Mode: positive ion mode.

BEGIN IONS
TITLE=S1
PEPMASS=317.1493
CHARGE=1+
84.0809 3
124.0755 6 C7H10NO+
134.0600 3
148.0756 6 C9H10NO+
155.0701 2
166.0861 8 C9H12NO2+
194.0803 2
229.1330 17 C14H17N2O+ (C3H4O3 lost)
255.1490 2
257.1281 15 C15H17N2O2+ (C2H4O2 lost)
271.1432 43 C16H19N2O2+ (CH2O2 lost)
281.2253 4
289.1540 8 C16H21N2O3+ (CO lost)
299.1383 100 C17H19N2O3+ (H2O lost)
299.1641 3
299.2350 4
317.1479 20 precursor
END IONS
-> Ion C17H21N2O4+, likely [M+H]+ of C17H20N2O4; structure open. (p = 0.90). Elutes at 667 s.

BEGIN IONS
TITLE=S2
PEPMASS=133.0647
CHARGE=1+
55.0180 1
79.0541 3 C6H7+ (C3H2O lost)
87.0996 3
88.0214 4
91.0542 10 C7H7+ (C2H2O lost)
105.0697 49 C8H9+ (CO lost)
115.0536 1
131.0847 2
133.0646 100 precursor
END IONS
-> Composition C9H9O+; not identified further. (p = 1.00). Elutes at 668 s.

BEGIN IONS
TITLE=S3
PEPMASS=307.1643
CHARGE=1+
97.0646 8 C6H9O+
108.0441 3
122.0597 12 C7H8NO+
138.0911 23 C8H12NO+
140.1067 13 C8H14NO+
150.0547 45 C8H8NO2+
152.0704 6 C8H10NO2+
164.0702 16 C9H10NO2+
168.0655 2
174.0910 2
202.1219 2
230.1169 11 C14H16NO2+ (C2H7NO2 lost)
244.1326 20 C15H18NO2+ (CH5NO2 lost)
262.1427 4
272.1273 70 C16H18NO3+ (H2O + NH3 lost)
289.1539 100 C16H21N2O3+ (H2O lost)
290.1379 43 C16H20NO4+ (NH3 lost)
307.1645 19 precursor
END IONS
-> Composition C16H23N2O4+; not identified further. (p = 0.98). Elutes at 669 s.

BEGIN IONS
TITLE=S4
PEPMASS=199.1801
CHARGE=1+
52.0105 3
52.9574 3
74.0963 100 C4H12N+
100.0755 39 C5H10NO+ (C6H13N lost)
125.0025 4
135.0798 3
153.0906 5
155.0905 4
181.0851 5
181.1115 7
199.1802 78 precursor
END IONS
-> Ion C11H23N2O+, likely [M+H]+ of C11H22N2O; structure open. Likely class: Organic carbonic acids and derivatives. (p = 0.95). Elutes at 669 s.
Ranked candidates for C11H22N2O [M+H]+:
- 3-cyclohexyl-1,1-diethylurea, CCN(CC)C(=O)NC1CCCCC1, p=0.40
- 3-(cyclopentylmethyl)-1,1-diethylurea, CCN(CC)C(=O)NCC1CCCC1, p=0.06
- not listed, p=0.54

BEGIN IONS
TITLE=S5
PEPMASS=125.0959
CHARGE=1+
55.0181 13 C3H3O+ (C5H10 lost)
55.0545 67 C4H7+ (C4H6O lost)
67.0544 15 C5H7+ (C3H6O lost)
69.0336 6 C4H5O+ (C4H8 lost)
69.0699 19 C5H9+ (C3H4O lost)
79.0542 22 C6H7+ (C2H6O lost)
81.0698 33 C6H9+ (C2H4O lost)
83.0490 13 C5H7O+ (C3H6 lost)
83.0853 7 C6H11+ (C2H2O lost)
84.0111 5
84.0443 4
97.0284 9
97.0646 8 C6H9O+ (C2H4 lost)
97.1011 30 C7H13+ (CO lost)
102.0217 40
107.0855 13 C8H11+ (H2O lost)
120.0319 25
125.0960 100 precursor
END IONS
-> Composition C8H13O+; not identified further. (p = 1.00). Elutes at 670 s.

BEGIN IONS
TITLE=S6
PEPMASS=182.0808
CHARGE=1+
136.0755 44 C8H10NO+ (CH2O2 lost)
164.0703 100 C9H10NO2+ (H2O lost)
182.0811 3 precursor
END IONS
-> Ion C9H12NO3+, likely [M+H]+ of C9H11NO3; structure open. (p = 0.94). Elutes at 673 s.

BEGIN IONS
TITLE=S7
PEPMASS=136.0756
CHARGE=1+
53.0388 2 C4H5+ (C4H5NO lost)
67.0542 1 C5H7+ (C3H3NO lost)
81.0697 1 C6H9+ (C2HNO lost)
91.0541 12 C7H7+ (CH3NO lost)
93.0572 1
93.0698 7 C7H9+ (HNCO lost)
95.0491 4 C6H7O+ (C2H3N lost)
105.0443 1
108.0446 1 C6H6NO+ (C2H4 lost)
108.0804 5 C7H10N+ (CO lost)
118.0650 1 C8H8N+ (H2O lost)
123.0377 1
126.0544 5
136.0755 100 precursor
END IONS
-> Composition C8H10NO+; not identified further. (p = 1.00). Elutes at 673 s.

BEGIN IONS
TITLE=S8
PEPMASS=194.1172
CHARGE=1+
55.0545 6 C4H7+
69.0697 3 C5H9+
97.1011 11 C7H13+ (C4H3NO2 lost)
98.0600 11 C5H8NO+ (C6H8O lost)
109.0644 2 C7H9O+ (C4H7NO lost)
124.1118 16 C8H14N+ (C3H2O2 lost)
135.0435 4 C8H7O2+ (C3H9N lost)
138.1274 24 C9H16N+ (C2O2 lost)
148.0753 3 C9H10NO+ (C2H6O lost)
149.0591 3 C9H9O2+ (C2H7N lost)
152.0708 2 C8H10NO2+ (C3H6 lost)
152.1063 10 C9H14NO+ (C2H2O lost)
166.0853 3 C9H12NO2+ (C2H4 lost)
166.1223 37 C10H16NO+ (CO lost)
194.1172 100 precursor
END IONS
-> Composition C11H16NO2+; not identified further. (p = 0.92). Elutes at 673 s.

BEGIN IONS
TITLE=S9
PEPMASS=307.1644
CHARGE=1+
97.0647 8 C6H9O+
108.0442 3
122.0598 11 C7H8NO+
138.0912 23 C8H12NO+
140.1068 14 C8H14NO+
150.0547 41 C8H8NO2+
152.0703 7 C8H10NO2+
160.0755 2
164.0703 13 C9H10NO2+
168.0650 2
230.1170 7 C14H16NO2+ (C2H7NO2 lost)
244.0963 2
244.1326 13 C15H18NO2+ (CH5NO2 lost)
262.1433 5 C15H20NO3+ (CH3NO lost)
272.1274 46 C16H18NO3+ (H2O + NH3 lost)
289.1539 100 C16H21N2O3+ (H2O lost)
290.1379 25 C16H20NO4+ (NH3 lost)
307.1645 20 precursor
END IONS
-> Composition C16H23N2O4+; not identified further. (p = 0.98). Elutes at 675 s.

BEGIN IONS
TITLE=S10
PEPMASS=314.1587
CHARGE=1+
55.0545 5 C4H7+
83.0854 14 C6H11+
126.0912 100 C7H12NO+
148.0754 7 C9H10NO+
186.1128 3
196.1329 6 C11H18NO2+
236.1278 20 C13H18NO3+ (C2H6O3 lost)
250.1429 8 C14H20NO3+ (CH2O2 + H2O lost)
273.1597 6
278.1380 20 C15H20NO4+ (2 H2O lost)
296.1485 17 C15H22NO5+ (H2O lost)
314.1590 25 precursor
END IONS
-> Composition C15H24NO6+; not identified further. (p = 0.97). Elutes at 676 s.

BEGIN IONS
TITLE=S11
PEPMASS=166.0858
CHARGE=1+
102.0217 2
106.0649 13 C7H8N+ (C2H4O2 lost)
107.0727 2 C7H9N+•
110.0963 3 C7H12N+ (C2O2 lost)
115.9643 1
120.0323 1
120.0806 20 C8H10N+ (CH2O2 lost)
124.0752 2 C7H10NO+ (C2H2O lost)
131.0490 1
138.0541 1 C7H8NO2+ (C2H4 lost)
138.0908 1 C8H12NO+ (CO lost)
142.9669 6
142.9774 1
148.0757 4 C9H10NO+ (H2O lost)
166.0860 100 precursor
END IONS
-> Composition C9H12NO2+; not identified further. (p = 1.00). Elutes at 676 s.

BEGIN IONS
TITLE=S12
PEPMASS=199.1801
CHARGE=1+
72.0445 3
73.9510 3
74.0963 100 C4H12N+
78.9731 3
83.0854 5 C6H11+
100.0756 38 C5H10NO+ (C6H13N lost)
111.0804 4 C7H11O+ (C4H12N2 lost)
118.8646 4
125.0023 5
126.0910 3
139.0753 26
183.0727 18
199.1801 90 precursor
END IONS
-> Ion C11H23N2O+, likely [M+H]+ of C11H22N2O; structure open. Likely class: Organic carbonic acids and derivatives. (p = 0.93). Elutes at 679 s.
Ranked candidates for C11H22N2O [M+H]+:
- 3-cyclohexyl-1,1-diethylurea, CCN(CC)C(=O)NC1CCCCC1, p=0.40
- 3-(cyclopentylmethyl)-1,1-diethylurea, CCN(CC)C(=O)NCC1CCCC1, p=0.06
- not listed, p=0.54

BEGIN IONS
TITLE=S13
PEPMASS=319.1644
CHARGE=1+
95.0854 2
136.0755 8 C8H10NO+
138.0911 10 C8H12NO+
148.0754 55 C9H10NO+
152.0703 2
166.0859 100 C9H12NO2+
194.0808 29 C10H12NO3+
231.1486 16 C14H19N2O+ (C3H4O3 lost)
259.1434 5 C15H19N2O2+ (C2H4O2 lost)
273.1590 42 C16H21N2O2+ (CH2O2 lost)
291.1695 16 C16H23N2O3+ (CO lost)
301.1539 15 C17H21N2O3+ (H2O lost)
319.1644 5 precursor
END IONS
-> Ion C17H23N2O4+, likely [M+H]+ of C17H22N2O4; structure open. (p = 0.93). Elutes at 680 s.

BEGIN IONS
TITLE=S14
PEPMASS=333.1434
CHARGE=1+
83.0853 2
126.0910 6 C7H12NO+
148.0750 4
166.0867 4
208.0963 25 C11H14NO3+
220.1404 4
226.0732 4
229.0962 9 C13H13N2O2+
238.1510 4
241.0965 38 C14H13N2O2+ (C3H8O3 lost)
255.1122 8 C15H15N2O2+ (C2H6O3 lost)
256.1618 4
273.1592 2
283.1071 100 C16H15N2O3+ (CH6O2 lost)
301.1174 34 C16H17N2O4+ (CH4O lost)
315.1296 3
315.1960 3
316.1645 3
END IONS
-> Ion C17H21N2O5+, likely [M+H]+ of C17H20N2O5; structure open. (p = 0.92). Elutes at 683 s.

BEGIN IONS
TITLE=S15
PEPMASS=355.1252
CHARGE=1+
271.0949 3
279.1097 23 C15H16N2NaO2+ (C2H4O3 lost)
281.0785 3
297.1200 3
313.1063 15
323.0993 100 C16H16N2NaO4+ (CH4O lost)
END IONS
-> Ion C17H20N2NaO5+, likely [M+Na]+ of C17H20N2O5; structure open. Another ion of the same compound would help confirm this. (p = 0.90). Elutes at 683 s.

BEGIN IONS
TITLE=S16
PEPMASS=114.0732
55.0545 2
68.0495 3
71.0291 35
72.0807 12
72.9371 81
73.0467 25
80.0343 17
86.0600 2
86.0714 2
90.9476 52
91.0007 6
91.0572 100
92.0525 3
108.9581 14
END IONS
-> Not annotated. Elutes at 685 s.

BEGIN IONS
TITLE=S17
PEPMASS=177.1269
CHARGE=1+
57.0701 8 C4H9+
59.0494 4 C3H7O+
85.0647 3 C5H9O+ (C7H8 lost)
93.0698 4 C7H9+ (C5H8O lost)
107.0854 5 C8H11+ (C4H6O lost)
119.0851 3 C9H11+ (C3H6O lost)
121.0644 2 C8H9O+ (C4H8 lost)
131.0855 3 C10H11+ (C2H6O lost)
133.1009 4 C10H13+ (C2H4O lost)
135.0801 2 C9H11O+ (C3H6 lost)
135.1165 4 C10H15+ (C2H2O lost)
149.0603 2
149.0962 3 C10H13O+ (C2H4 lost)
159.0793 2
159.1167 3 C12H15+ (H2O lost)
162.1038 16 C11H14O+•
177.1272 100 precursor
END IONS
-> Composition C12H17O+; not identified further. (p = 1.00). Elutes at 685 s.

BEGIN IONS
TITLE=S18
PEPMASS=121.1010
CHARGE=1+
50.9754 3
53.0389 5 C4H5+ (C5H8 lost)
55.0544 4 C4H7+ (C5H6 lost)
65.0385 7 C5H5+ (C4H8 lost)
67.0543 19 C5H7+ (C4H6 lost)
79.0542 48 C6H7+ (C3H6 lost)
91.0541 16 C7H7+ (C2H6 lost)
93.0697 84 C7H9+ (C2H4 lost)
95.0490 4
103.0542 8
105.0698 18 C8H9+ (CH4 lost)
106.0653 7
111.0440 5
121.1010 100 precursor
END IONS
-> Composition C9H13+; not identified further. (p = 1.00). Elutes at 686 s.

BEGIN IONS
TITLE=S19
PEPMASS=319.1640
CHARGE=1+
126.0913 13 C7H12NO+
136.0756 14 C8H10NO+
138.0913 12 C8H12NO+
148.0755 52 C9H10NO+
150.0912 16 C9H12NO+
166.0860 100 C9H12NO2+
168.1015 26 C9H14NO2+
178.0860 13 C10H12NO2+
188.0703 23 C11H10NO2+
194.0807 36 C10H12NO3+
231.1487 25 C14H19N2O+ (C3H4O3 lost)
256.0962 75 C15H14NO3+ (C2H9NO lost)
273.1593 70 C16H21N2O2+ (CH2O2 lost)
284.0914 24
291.1700 19 C16H23N2O3+ (CO lost)
301.1531 35
302.1017 66
319.1637 22 precursor
END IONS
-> Ion C17H23N2O4+, likely [M+H]+ of C17H22N2O4; structure open. (p = 0.78). Elutes at 687 s.

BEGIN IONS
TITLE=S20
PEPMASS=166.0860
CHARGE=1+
67.0540 2 C5H7+ (C4H5NO2 lost)
68.0197 2
96.0805 6 C6H10N+ (C3H2O2 lost)
102.0217 4
106.0649 15 C7H8N+ (C2H4O2 lost)
113.9897 2
115.9636 4
120.0324 4
120.0808 18 C8H10N+ (CH2O2 lost)
122.0962 3 C8H12N+ (CO2 lost)
124.0756 21 C7H10NO+ (C2H2O lost)
133.9746 2
138.0549 2 C7H8NO2+ (C2H4 lost)
138.0906 4 C8H12NO+ (CO lost)
142.9669 20
148.0748 8 C9H10NO+ (H2O lost)
156.8900 2
166.0859 100 precursor
END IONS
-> Composition C9H12NO2+; not identified further. (p = 1.00). Elutes at 688 s.

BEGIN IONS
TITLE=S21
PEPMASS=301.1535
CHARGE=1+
124.0754 9 C7H10NO+
136.0751 4
148.0755 100 C9H10NO+
149.0831 4
177.0782 2
178.0862 4
231.1491 4
241.0971 11 C14H13N2O2+ (C3H8O lost)
255.1127 5 C15H15N2O2+ (C2H6O lost)
259.1439 7 C15H19N2O2+ (C2H2O lost)
273.1591 19 C16H21N2O2+ (CO lost)
283.1069 10
283.1426 3
291.1695 2
301.1531 4 precursor
END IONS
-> Composition C17H21N2O3+; not identified further. (p = 1.00). Elutes at 691 s.

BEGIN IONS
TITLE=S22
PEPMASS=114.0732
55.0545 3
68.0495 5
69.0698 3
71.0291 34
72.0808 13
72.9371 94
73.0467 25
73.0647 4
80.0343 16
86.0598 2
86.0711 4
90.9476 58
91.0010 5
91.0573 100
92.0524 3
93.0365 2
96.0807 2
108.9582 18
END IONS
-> No confident match or formula. Elutes at 693 s.

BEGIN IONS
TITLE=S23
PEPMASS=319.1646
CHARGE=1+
124.0754 4
126.0911 9 C7H12NO+
148.0754 66 C9H10NO+
166.0859 80 C9H12NO2+
194.0809 100 C10H12NO3+
231.1118 10 C13H15N2O2+ (C4H8O2 lost)
231.1479 3
256.0963 5 C15H14NO3+ (C2H9NO lost)
259.1094 6
259.1429 4 C15H19N2O2+ (C2H4O2 lost)
273.1227 45 C15H17N2O3+ (C2H6O lost)
273.1586 34 C16H21N2O2+ (CH2O2 lost)
273.1852 4
274.1054 5
291.1699 5 C16H23N2O3+ (CO lost)
301.1169 8
301.1533 21 C17H21N2O3+ (H2O lost)
319.1616 17 precursor
END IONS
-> Composition C17H23N2O4+; not identified further. (p = 0.99). Elutes at 694 s.

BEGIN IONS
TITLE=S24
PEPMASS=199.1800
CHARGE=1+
69.0699 4
74.0963 100 C4H12N+
85.8863 3
100.0754 38 C5H10NO+ (C6H13N lost)
155.0885 7
167.0861 9
176.0918 26
199.1803 77 precursor
END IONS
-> Ion C11H23N2O+, likely [M+H]+ of C11H22N2O; structure open. Likely class: Organic carbonic acids and derivatives. (p = 0.92). Elutes at 695 s.
Ranked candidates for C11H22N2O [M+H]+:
- 3-cyclohexyl-1,1-diethylurea, CCN(CC)C(=O)NC1CCCCC1, p=0.20
- not listed, p=0.80

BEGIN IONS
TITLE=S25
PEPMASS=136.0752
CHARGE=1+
67.0543 2 C5H7+ (C3H3NO lost)
79.0538 1 C6H7+ (C2H3NO lost)
81.0699 4 C6H9+ (C2HNO lost)
91.0540 5 C7H7+ (CH3NO lost)
93.0571 6 C6H7N+•
108.0445 2 C6H6NO+ (C2H4 lost)
108.0806 14 C7H10N+ (CO lost)
117.9587 1
118.0651 3 C8H8N+ (H2O lost)
124.0753 1
136.0756 100 precursor
END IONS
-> Composition C8H10NO+; not identified further. Possibly formed in the source. (p = 1.00). Elutes at 696 s.

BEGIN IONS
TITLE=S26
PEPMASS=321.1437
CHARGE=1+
83.0853 6 C6H11+
108.0806 19 C7H10N+
126.0911 33 C7H12NO+
136.0755 6 C8H10NO+
150.0911 50 C9H12NO+
168.1016 100 C9H14NO2+
178.0860 60 C10H12NO2+
190.0859 18 C11H12NO2+
196.0965 35 C10H14NO3+
258.1119 68 C15H16NO3+ (CH5NO2 lost)
261.1593 6
275.1746 50
276.1228 8 C15H18NO4+ (CH3NO lost)
286.1065 28 C16H16NO4+ (H2O + NH3 lost)
293.1851 15
303.1693 45
304.1172 92 C16H18NO5+ (NH3 lost)
321.1408 9 precursor
END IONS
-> Best ion formula, uncertain: C16H21N2O5+. Another ion of the same compound would help confirm this. (p = 0.71). Elutes at 701 s.

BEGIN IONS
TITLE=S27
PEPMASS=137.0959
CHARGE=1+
55.0544 5 C4H7+ (C5H6O lost)
57.0701 8 C4H9+ (C5H4O lost)
67.0543 35 C5H7+ (C4H6O lost)
69.0336 7 C4H5O+ (C5H8 lost)
69.0699 7 C5H9+ (C4H4O lost)
79.0542 7 C6H7+ (C3H6O lost)
81.0698 94 C6H9+ (C3H4O lost)
91.0541 17 C7H7+ (C2H6O lost)
93.0697 13 C7H9+ (C2H4O lost)
95.0489 15 C6H7O+ (C3H6 lost)
95.0854 100 C7H11+ (C2H2O lost)
109.0646 13 C7H9O+ (C2H4 lost)
109.1010 48 C8H13+ (CO lost)
119.0489 5
119.0680 5
119.0854 7 C9H11+ (H2O lost)
122.0359 7
137.0960 87 precursor
END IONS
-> Composition C9H13O+; not identified further. (p = 1.00). Elutes at 702 s.

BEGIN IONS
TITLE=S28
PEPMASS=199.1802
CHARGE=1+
74.0964 100 C4H12N+
100.0755 36 C5H10NO+ (C6H13N lost)
125.0022 8
199.1804 85 precursor
END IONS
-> Ion C11H23N2O+, likely [M+H]+ of C11H22N2O; structure open. Likely class: Organic carbonic acids and derivatives. (p = 0.94). Elutes at 702 s.
Ranked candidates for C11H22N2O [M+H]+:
- 3-cyclohexyl-1,1-diethylurea, CCN(CC)C(=O)NC1CCCCC1, p=0.43
- not listed, p=0.57

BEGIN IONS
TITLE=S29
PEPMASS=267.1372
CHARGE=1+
92.0814 2
107.0490 100 C7H7O+
121.0643 13 C8H9O+
133.0646 35 C9H9O+
135.0804 5 C9H11O+
145.0649 2
147.0803 18 C10H11O+
159.0802 18 C11H11O+
161.0965 2
173.0957 9 C12H13O+ (C6H6O lost)
267.1378 51 precursor
END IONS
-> Composition C18H19O2+; not identified further. (p = 1.00). Elutes at 702 s.

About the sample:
Source: Homo sapiens
Run details: extract: lyophilized; material: stool; method: LC-MS/MS positive, data-dependent MS2 setting IE2; treatment: omnivore diet
Data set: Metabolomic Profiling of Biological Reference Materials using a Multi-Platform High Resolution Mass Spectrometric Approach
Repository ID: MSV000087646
